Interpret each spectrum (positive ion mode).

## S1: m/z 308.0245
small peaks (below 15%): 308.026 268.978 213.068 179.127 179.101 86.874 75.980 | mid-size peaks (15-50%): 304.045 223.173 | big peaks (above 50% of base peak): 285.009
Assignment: Unassigned. RT 1380 s.

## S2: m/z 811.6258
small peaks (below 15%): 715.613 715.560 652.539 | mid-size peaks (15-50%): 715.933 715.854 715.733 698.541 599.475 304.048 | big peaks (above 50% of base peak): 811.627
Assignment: Unassigned. RT 1375 s.

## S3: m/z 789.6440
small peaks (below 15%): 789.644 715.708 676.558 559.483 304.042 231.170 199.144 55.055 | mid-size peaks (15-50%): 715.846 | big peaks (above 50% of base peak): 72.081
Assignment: No confident match or formula. RT 1375 s.

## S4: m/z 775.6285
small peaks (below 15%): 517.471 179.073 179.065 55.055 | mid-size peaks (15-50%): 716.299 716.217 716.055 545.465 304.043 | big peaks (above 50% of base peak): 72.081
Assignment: No annotation. RT 1343 s.

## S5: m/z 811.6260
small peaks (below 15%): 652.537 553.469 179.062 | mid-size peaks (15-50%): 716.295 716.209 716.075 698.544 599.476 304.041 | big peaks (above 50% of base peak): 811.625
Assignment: Unassigned. RT 1371 s.

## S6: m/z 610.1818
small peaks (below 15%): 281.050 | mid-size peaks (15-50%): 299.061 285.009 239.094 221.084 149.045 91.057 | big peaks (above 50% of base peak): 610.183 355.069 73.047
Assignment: No confident match or formula. RT 1380 s.

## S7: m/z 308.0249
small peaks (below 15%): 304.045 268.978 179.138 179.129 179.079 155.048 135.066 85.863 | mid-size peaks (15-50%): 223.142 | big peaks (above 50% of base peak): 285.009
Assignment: Not annotated. RT 1377 s.

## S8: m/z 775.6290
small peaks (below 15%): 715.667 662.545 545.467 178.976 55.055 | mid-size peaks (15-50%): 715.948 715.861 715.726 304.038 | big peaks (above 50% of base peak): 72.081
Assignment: No confident match or formula. RT 1341 s.

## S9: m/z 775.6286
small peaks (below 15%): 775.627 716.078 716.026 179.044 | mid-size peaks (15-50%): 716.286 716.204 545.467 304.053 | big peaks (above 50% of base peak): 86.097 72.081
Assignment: No confident match or formula. RT 1327 s.

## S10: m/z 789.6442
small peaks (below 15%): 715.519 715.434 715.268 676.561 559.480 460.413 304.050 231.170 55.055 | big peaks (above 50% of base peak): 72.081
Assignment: Not annotated. RT 1371 s.

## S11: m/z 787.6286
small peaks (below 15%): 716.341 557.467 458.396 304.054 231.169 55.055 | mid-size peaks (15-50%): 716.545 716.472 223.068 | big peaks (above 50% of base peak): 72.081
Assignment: Unknown. RT 1320 s.

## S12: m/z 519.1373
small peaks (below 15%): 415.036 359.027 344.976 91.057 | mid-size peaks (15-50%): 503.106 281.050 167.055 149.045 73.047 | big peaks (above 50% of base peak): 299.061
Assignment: Unassigned. RT 1321 s.

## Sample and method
Method: positive ionization, MS/MS, C18 HPLC-HRMS
Run type: pooled QC
Study: Comparative metabolomics with Metaboseek reveals functions of peroxisomal alpha-oxidation in C. elegans
Tags: metabolomics, C. elegans, alpha-oxidation, beta-oxidation, peroxisome, comparative
Accession: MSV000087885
